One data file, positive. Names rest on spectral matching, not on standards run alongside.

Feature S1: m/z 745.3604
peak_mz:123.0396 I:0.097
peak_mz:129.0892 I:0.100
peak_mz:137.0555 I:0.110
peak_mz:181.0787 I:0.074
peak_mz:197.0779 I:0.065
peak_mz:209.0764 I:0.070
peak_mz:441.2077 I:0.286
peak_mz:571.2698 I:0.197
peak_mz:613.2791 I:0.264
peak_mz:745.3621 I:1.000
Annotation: C34H58NaO16+; most likely C34H58O16 as [M+Na]+. No structure assigned. Another ion of the same compound would help confirm this. Confidence 0.91. RT 5.3 min.
Fragment ions: 613.2791 C28H46NaO13+; 745.3621 precursor

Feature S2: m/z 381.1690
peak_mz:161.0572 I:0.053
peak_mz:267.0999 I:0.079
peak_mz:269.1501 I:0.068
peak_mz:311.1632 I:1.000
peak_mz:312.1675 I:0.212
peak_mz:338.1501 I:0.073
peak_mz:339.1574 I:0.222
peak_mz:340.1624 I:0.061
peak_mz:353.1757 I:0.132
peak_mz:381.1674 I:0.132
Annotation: C23H25O5+; most likely C23H24O5 as [M+H]+. No structure assigned. Confidence 0.91. RT 5.4 min.
Fragment ions: 267.0999 C17H15O3+; 311.1632 C20H23O3+; 339.1574 C21H23O4+; 353.1757 C22H25O4+; 381.1674 precursor
Candidates for C23H24O5 [M+H]+, with the chance of each: rotiorin, CCC(C)C=C(C)C=CC1=CC2=CC3=C(C(C)=O)C(=O)OC3(C)C(=O)C2=CO1 (0.35); CCC(C)C=C(C)C=CC1=CC2=CC(=O)C3(C)OC(=O)C(C(C)=O)=C3C2=CO1 (0.20); other (0.45)

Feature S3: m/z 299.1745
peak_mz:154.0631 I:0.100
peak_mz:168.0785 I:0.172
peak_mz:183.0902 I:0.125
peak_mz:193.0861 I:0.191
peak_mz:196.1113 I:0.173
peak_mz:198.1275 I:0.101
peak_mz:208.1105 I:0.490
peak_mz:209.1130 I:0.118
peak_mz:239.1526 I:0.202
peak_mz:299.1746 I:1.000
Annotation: Putatively Roquefortine A (C18H22N2O2, [M+H]+): CC(=O)OC1C(C)CN(C)C2Cc3c[nH]c4cccc(c34)C12. RT 2.7 min.
Fragment ions: 183.0902 C12H11N2+; 196.1113 C14H14N+; 198.1275 C14H16N+; 208.1105 C15H14N+; 239.1526 C16H19N2+ (piece *C1C(C)CN(C)C2Cc3c[nH]c4cccc(c34)C12); 299.1746 precursor

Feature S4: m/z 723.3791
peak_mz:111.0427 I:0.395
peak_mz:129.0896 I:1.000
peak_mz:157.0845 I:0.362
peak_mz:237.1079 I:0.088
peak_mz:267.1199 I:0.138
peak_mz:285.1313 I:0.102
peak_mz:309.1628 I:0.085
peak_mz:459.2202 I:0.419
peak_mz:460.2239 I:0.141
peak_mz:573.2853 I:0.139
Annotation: C34H59O16+; most likely C34H58O16 as [M+H]+. No structure assigned. Confidence 0.95. RT 5.3 min.
Fragment ions: 111.0427 C6H7O2+; 129.0896 C7H13O2+; 157.0845 C8H13O3+; 285.1313 C14H21O6+; 309.1628 C24H21+; 459.2202 C22H35O10+; 573.2853 C28H45O12+

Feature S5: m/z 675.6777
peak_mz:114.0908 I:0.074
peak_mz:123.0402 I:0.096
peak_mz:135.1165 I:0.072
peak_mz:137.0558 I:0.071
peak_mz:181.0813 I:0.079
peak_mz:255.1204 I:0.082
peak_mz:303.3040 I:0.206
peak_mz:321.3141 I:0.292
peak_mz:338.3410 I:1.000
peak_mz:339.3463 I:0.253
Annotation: Composition C44H87N2O2+; not identified further. Confidence 0.99. RT 6.8 min.
Fragment ions: 114.0908 C6H12NO+; 135.1165 C10H15+; 303.3040 C22H39+; 321.3141 C22H41O+; 338.3410 C22H44NO+

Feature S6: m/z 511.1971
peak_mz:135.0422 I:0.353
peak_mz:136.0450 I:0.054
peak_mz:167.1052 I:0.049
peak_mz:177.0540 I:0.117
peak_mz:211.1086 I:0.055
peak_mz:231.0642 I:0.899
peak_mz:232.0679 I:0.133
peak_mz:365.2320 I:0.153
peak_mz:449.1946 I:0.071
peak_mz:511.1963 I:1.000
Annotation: C28H31O9+; most likely C28H30O9 as [M+H]+. No structure assigned. Confidence 0.91. RT 4.4 min.
Fragment ions: 167.1052 C10H15O2+; 177.0540 C10H9O3+; 231.0642 C13H11O4+; 449.1946 C27H29O6+; 511.1963 precursor
Candidates for C28H30O9 [M+H]+, with the chance of each: Terreulactone A, COc1ccc(-c2cc3c(c(=O)o2)CC2(O)C(C)(CCC45OC(=O)C(OC)(C(=O)C24C)C5(C)C)O3)cc1 (0.34); Millmerranone E, COc1ccc(-c2cc3c(c(=O)o2)CC2(O)C(C)(CCC4(O)C(C)(C)C5=C(OCO5)C(=O)C24C)O3)cc1 (0.23); other (0.43)

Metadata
Species: Antennariella placitae
MS platform: impact HD
Preparation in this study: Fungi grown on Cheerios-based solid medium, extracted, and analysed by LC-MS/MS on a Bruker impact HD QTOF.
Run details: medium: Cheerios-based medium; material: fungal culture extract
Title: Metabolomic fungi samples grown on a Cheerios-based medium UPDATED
Keywords: Metabolomic, fungi, Microbes, Cheerios
Repository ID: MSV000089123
